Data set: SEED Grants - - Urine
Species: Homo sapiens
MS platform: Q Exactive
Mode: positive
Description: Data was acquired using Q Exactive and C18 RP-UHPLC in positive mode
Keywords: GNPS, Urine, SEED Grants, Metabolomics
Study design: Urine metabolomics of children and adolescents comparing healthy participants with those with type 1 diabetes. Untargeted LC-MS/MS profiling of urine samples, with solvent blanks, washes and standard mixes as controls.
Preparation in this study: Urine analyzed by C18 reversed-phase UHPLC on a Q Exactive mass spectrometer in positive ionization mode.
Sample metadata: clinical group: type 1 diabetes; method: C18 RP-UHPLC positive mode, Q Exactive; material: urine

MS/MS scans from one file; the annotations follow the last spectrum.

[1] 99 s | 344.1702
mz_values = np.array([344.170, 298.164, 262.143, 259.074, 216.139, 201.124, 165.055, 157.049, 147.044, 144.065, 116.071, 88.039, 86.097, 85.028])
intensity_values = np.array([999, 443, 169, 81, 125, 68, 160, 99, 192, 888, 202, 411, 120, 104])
annotation = ["precursor", "C15H24NO5+ (CH2O2 lost)", "C15H20NO3+ (CH6O4 lost)", "", "C14H18NO+ (C2H8O6 lost)", "", "C9H9O3+ (C7H17NO4 lost)", "C7H9O4+ (C9H17NO3 lost)", "C9H7O2+ (C7H19NO5 lost)", "C6H10NO3+", "C5H10NO2+", "C3H6NO2+", "C5H12N+", "C4H5O2+"]
[2] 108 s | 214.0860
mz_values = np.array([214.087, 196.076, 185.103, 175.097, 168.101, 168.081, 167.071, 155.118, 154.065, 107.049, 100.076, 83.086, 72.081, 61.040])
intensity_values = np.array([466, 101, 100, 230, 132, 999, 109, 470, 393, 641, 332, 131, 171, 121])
annotation = ["precursor", "C13H10NO+ (H2O lost)", "", "", "", "C12H10N+ (CH2O2 lost)", "", "", "C11H8N+ (C2H4O2 lost)", "C7H7O+ (C6H5NO lost)", "", "", "", ""]
[3] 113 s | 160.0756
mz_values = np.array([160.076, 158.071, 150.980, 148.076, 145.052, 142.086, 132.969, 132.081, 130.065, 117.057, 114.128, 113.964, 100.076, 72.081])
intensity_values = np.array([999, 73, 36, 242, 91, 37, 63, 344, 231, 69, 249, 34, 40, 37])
annotation = ["", "", "", "", "C9H7NO+•", "", "", "C9H10N+ (CO lost)", "C9H8N+ (CH2O lost)", "C8H7N+•", "", "", "", ""]
[4] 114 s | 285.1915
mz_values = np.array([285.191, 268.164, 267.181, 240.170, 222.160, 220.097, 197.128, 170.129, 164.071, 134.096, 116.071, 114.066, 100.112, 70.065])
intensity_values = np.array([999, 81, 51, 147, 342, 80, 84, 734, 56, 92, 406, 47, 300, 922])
annotation = ["precursor", "C13H22N3O3+ (NH3 lost)", "C13H23N4O2+ (H2O lost)", "C12H22N3O2+ (CH3NO lost)", "C12H20N3O+ (CH5NO2 lost)", "", "C10H17N2O2+ (C3H8N2O lost)", "C8H16N3O+ (C5H9NO2 lost)", "", "C9H12N+ (C4H13N3O3 lost)", "C5H10NO2+ (C8H15N3O lost)", "C4H8N3O+ (C9H17NO2 lost)", "C6H14N+ (C7H11N3O3 lost)", "C4H8N+"]
[5] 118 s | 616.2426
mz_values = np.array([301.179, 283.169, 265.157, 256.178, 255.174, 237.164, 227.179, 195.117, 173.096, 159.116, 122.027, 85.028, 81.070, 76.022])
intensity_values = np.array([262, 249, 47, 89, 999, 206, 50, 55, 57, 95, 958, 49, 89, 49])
annotation = ["C19H25O3+", "C19H23O2+", "", "", "C18H23O+", "C18H21+", "C17H23+", "C15H15+", "C12H13O+", "C12H15+", "C3H8NO2S+", "C4H5O2+", "C6H9+", "C2H6NS+"]
[6] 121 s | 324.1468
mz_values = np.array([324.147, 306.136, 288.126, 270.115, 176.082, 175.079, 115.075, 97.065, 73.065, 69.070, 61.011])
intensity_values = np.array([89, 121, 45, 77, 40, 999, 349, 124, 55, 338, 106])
annotation = ["precursor", "C13H24NO5S+ (H2O lost)", "C13H22NO4S+ (2 H2O lost)", "C13H20NO3S+ (3 H2O lost)", "", "C8H15O2S+ (C5H11NO4 lost)", "C6H11O2+", "C6H9O+", "C4H9O+", "C5H9+", "C2H5S+"]
[7] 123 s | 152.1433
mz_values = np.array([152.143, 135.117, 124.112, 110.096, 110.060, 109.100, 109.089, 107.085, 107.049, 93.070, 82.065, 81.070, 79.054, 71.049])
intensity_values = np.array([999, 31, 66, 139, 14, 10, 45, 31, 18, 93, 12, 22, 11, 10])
annotation = ["precursor", "C10H15+ (NH3 lost)", "C8H14N+ (C2H4 lost)", "C7H12N+ (C3H6 lost)", "", "C8H13+ (C2H5N lost)", "", "C8H11+ (C2H7N lost)", "", "C7H9+ (C3H9N lost)", "C5H8N+ (C5H10 lost)", "C6H9+ (C4H9N lost)", "C6H7+ (C4H11N lost)", ""]
[8] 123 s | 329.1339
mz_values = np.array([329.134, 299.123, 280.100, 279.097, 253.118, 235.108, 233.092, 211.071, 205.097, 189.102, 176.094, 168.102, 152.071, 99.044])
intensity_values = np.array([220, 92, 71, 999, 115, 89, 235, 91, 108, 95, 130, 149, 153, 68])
annotation = ["precursor", "C13H19N2O6+ (CH2O lost)", "", "C13H15N2O5+ (CH6O2 lost)", "C12H17N2O4+ (C2H4O3 lost)", "C12H15N2O3+ (C2H6O4 lost)", "C12H13N2O3+ (C2H8O4 lost)", "C9H11N2O4+ (C5H10O3 lost)", "C11H13N2O2+ (C3H8O5 lost)", "C11H13N2O+ (C3H8O6 lost)", "C10H12N2O+•", "C9H14NO2+ (C5H7NO5 lost)", "C8H10NO2+ (C6H11NO5 lost)", "C5H7O2+"]
[9] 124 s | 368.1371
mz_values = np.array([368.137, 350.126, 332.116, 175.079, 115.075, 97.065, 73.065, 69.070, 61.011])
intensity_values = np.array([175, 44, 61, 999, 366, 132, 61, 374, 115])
annotation = ["precursor", "C14H24NO7S+ (H2O lost)", "C14H22NO6S+ (2 H2O lost)", "C8H15O2S+ (C6H11NO6 lost)", "C6H11O2+", "C6H9O+", "C4H9O+", "C5H9+", "C2H5S+"]
[10] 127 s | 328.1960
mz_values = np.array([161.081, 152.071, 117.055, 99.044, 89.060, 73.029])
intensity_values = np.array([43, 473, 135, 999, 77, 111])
annotation = ["C7H13O4+ (C6H17NO4 lost)", "C8H10NO2+ (C5H20O6 lost)", "C5H9O3+", "C5H7O2+", "C4H9O2+", "C3H5O2+"]
[11] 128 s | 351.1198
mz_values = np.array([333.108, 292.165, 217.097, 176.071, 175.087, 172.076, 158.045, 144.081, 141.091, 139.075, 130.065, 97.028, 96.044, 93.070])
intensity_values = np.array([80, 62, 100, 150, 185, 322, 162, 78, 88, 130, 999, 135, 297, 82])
annotation = ["C16H17N2O6+ (H2O lost)", "", "C12H13N2O2+ (C4H6O5 lost)", "C10H10NO2+ (C6H9NO5 lost)", "C10H11N2O+ (C6H8O6 lost)", "C11H10NO+ (C5H9NO6 lost)", "C6H8NO4+ (C10H11NO3 lost)", "C10H10N+", "C8H13O2+", "C8H11O2+", "C9H8N+", "C5H5O2+", "C5H6NO+", "C7H9+"]
[12] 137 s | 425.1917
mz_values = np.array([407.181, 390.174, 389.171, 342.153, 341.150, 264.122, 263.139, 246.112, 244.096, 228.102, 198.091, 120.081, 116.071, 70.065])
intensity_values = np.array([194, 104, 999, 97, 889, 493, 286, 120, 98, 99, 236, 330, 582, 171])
annotation = ["C20H27N2O7+ (H2O lost)", "", "C20H25N2O6+ (2 H2O lost)", "", "C19H21N2O4+ (CH8O4 lost)", "C14H18NO4+ (C6H11NO4 lost)", "C14H19N2O3+ (C6H10O5 lost)", "C14H16NO3+ (C6H13NO5 lost)", "C14H14NO3+ (C6H15NO5 lost)", "C14H14NO2+ (C6H15NO6 lost)", "C13H12NO+", "C8H10N+", "C5H10NO2+", "C4H8N+"]
[13] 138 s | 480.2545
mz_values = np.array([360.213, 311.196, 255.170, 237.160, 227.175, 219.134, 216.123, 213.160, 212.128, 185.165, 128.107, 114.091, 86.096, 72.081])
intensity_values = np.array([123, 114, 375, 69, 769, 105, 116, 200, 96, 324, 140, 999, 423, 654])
annotation = ["C16H30N3O6+ (C4H8O4 lost)", "C16H27N2O4+ (C4H11NO6 lost)", "C13H23N2O3+", "C13H21N2O2+", "C12H23N2O2+", "C9H19N2O4+", "C10H18NO4+", "C11H21N2O2+", "C11H18NO3+", "C10H21N2O+", "C7H14NO+", "C6H12NO+", "C5H12N+", "C4H10N+"]
[14] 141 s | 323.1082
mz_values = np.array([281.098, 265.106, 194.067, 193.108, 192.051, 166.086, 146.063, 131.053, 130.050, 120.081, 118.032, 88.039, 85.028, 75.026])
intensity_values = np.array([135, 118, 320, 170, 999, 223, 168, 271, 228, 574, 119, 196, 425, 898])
annotation = ["C10H21N2O3S2+ (C2H2O lost)", "", "C7H16NOS2+ (C5H7NO3 lost)", "C9H21S2+ (C3H2N2O4 lost)", "C7H14NOS2+ (C5H9NO3 lost)", "C9H12NO2+ (C3H11NO2S2 lost)", "C6H12NOS+ (C6H11NO3S lost)", "C6H11OS+ (C6H12N2O3S lost)", "C5H8NO3+ (C7H15NOS2 lost)", "C8H10N+", "C4H8NOS+", "C3H6NO2+", "C4H5O2+", "C3H7S+"]
[15] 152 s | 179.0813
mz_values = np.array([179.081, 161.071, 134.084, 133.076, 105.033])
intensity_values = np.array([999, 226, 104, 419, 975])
annotation = ["precursor", "C9H9N2O+ (H2O lost)", "C8H10N2+•", "C8H9N2+ (CH2O2 lost)", "C7H5O+ (C2H6N2O lost)"]
[16] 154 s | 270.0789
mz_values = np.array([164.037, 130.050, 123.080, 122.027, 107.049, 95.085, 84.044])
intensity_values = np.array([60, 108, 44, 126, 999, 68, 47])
annotation = ["C5H10NO3S+ (C7H6O lost)", "C5H8NO3+ (C7H8OS lost)", "C8H11O+ (C4H5NO3S lost)", "C3H8NO2S+ (C9H8O2 lost)", "C7H7O+ (C5H9NO3S lost)", "C7H11+ (C5H5NO4S lost)", "C4H6NO+ (C8H10O3S lost)"]
[17] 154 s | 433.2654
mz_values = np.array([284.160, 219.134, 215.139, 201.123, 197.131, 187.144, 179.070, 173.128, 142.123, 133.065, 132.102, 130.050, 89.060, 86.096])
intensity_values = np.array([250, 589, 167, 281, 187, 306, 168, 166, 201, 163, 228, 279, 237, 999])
annotation = ["C13H22N3O4+ (C6H15NO3 lost)", "C9H19N2O4+", "C10H19N2O3+", "C9H17N2O3+", "", "C9H19N2O2+", "C10H11O3+", "C8H17N2O2+", "C8H16NO+", "C9H9O+", "C6H14NO2+", "C5H8NO3+", "C4H9O2+", "C5H12N+"]
[18] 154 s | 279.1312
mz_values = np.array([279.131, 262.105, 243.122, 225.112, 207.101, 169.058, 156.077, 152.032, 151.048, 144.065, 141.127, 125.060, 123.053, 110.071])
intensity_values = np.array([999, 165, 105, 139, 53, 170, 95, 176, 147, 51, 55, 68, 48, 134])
annotation = ["precursor", "C12H17NNaO4+ (NH3 lost)", "", "C12H17O4+ (H3N2Na lost)", "C12H15O3+ (H5N2NaO lost)", "C5H10N2NaO3+ (C7H10O lost)", "", "C5H7NNaO3+ (C7H13NO lost)", "C5H8N2NaO2+ (C7H12O2 lost)", "C6H10NO3+ (C6H10NNaO lost)", "C9H17O+ (C3H3N2NaO3 lost)", "C7H9O2+ (C5H11N2NaO2 lost)", "C4H8N2NaO+ (C8H12O3 lost)", ""]
[19] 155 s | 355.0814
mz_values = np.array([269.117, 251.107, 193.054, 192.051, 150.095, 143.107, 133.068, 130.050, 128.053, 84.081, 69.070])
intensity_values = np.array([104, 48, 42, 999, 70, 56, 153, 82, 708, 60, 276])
annotation = ["", "C9H19N2O4S+ (C3H4S2 lost)", "", "C7H14NOS2+ (C5H9NO3S lost)", "C6H16NOS+", "C8H15O2+", "C6H13OS+", "C5H8NO3+", "C6H10NS+", "C5H10N+", "C5H9+"]
[20] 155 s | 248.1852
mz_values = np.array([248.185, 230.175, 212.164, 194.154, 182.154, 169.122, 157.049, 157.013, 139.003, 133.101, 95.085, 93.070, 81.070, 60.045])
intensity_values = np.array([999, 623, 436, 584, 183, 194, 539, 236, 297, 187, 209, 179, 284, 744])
annotation = ["precursor", "C12H24NO3+ (H2O lost)", "C12H22NO2+ (2 H2O lost)", "C12H20NO+ (3 H2O lost)", "C11H20NO+ (CH6O3 lost)", "C10H17O2+ (C2H9NO2 lost)", "", "", "", "C10H13+ (C2H13NO4 lost)", "C7H11+ (C5H15NO4 lost)", "C7H9+ (C5H17NO4 lost)", "C6H9+ (C6H17NO4 lost)", "C2H6NO+ (C10H20O3 lost)"]

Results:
1 (344.1702): Likely formula C16H25NO7 ([M+H]+, ion C16H26NO7+).
2 (214.0860): Ion formula C13H12NO2+; adduct and structure open.
3 (160.0756): Ion formula C10H10NO+; adduct and structure open.
4 (285.1915): Likely formula C13H24N4O3 ([M+H]+, ion C13H25N4O3+). Class: Carboxylic acids and derivatives.
5 (616.2426): Ion formula C28H42NO12S+; adduct and structure open.
6 (324.1468): Formula C13H25NO6S ([M+H]+), rings plus double bonds: 2. No structure assigned.
7 (152.1433): Ion formula C10H18N+; adduct and structure open.
8 (329.1339): Likely formula C14H20N2O7 ([M+H]+, ion C14H21N2O7+).
Structure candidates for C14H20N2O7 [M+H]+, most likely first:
CC=C(NC1=C(OC)C(=NCC(=O)O)CC(O)(CO)C1)C(=O)O, p=0.21
COC1=C(NC(C(=O)O)C(C)O)C=C(CO)CC1=NCC(=O)O (in silico), p=0.07
something else, p=0.72
9 (368.1371): Ion C14H26NO8S+; neutral C14H25NO8S, RDBE 3; structure open.
10 (328.1960): Ion formula probably C13H30NO8+.
11 (351.1198): Likely formula C16H18N2O7 ([M+H]+, ion C16H19N2O7+).
12 (425.1917): Likely formula C20H28N2O8 ([M+H]+, ion C20H29N2O8+). Class: Carboxylic acids and derivatives.
Structure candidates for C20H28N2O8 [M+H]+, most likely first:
O=C(CNC(Cc1ccccc1)C(=O)N1CCCC1C(=O)O)C(O)C(O)C(O)CO (in silico), p=0.13
O=C(O)C1CCCN1C(=O)C(Cc1ccccc1)NCC1(O)OC(CO)C(O)C1O (in silico), p=0.04
something else, p=0.83
13 (480.2545): Likely formula C20H37N3O10 ([M+H]+, ion C20H38N3O10+).
14 (323.1082): Likely formula C12H22N2O4S2 ([M+H]+, ion C12H23N2O4S2+). Class: Carboxylic acids and derivatives.
Structure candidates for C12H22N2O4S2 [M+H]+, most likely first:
CSCCNC(=O)CC(C)SCC(NC(C)=O)C(=O)O (in silico), p=0.13
something else, p=0.87
15 (179.0813): Ion formula C9H11N2O2+; adduct and structure open.
16 (270.0789): Likely formula C12H15NO4S ([M+H]+, ion C12H16NO4S+). Class: Carboxylic acids and derivatives.
17 (433.2654): Likely formula C19H36N4O7 ([M+H]+, ion C19H37N4O7+). Class: Polypeptides.
18 (279.1312): Likely formula C12H20N2O4 ([M+Na]+, ion C12H20N2NaO4+).
Structure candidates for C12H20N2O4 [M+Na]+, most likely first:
5-amino-2-(hept-2-enoylamino)-5-oxopentanoic acid, CCCCC=CC(=O)NC(CCC(N)=O)C(=O)O (in silico), p=0.12
N(2)-[(2E)-3-methylhex-2-enoyl]-glutamine, CCCC(C)=CC(=O)NC(CCC(N)=O)C(=O)O, p=0.06
something else, p=0.82
19 (355.0814): Likely formula C12H22N2O4S3 ([M+H]+, ion C12H23N2O4S3+). Class: Carboxylic acids and derivatives.
20 (248.1852): Likely formula C12H25NO4 ([M+H]+, ion C12H26NO4+).
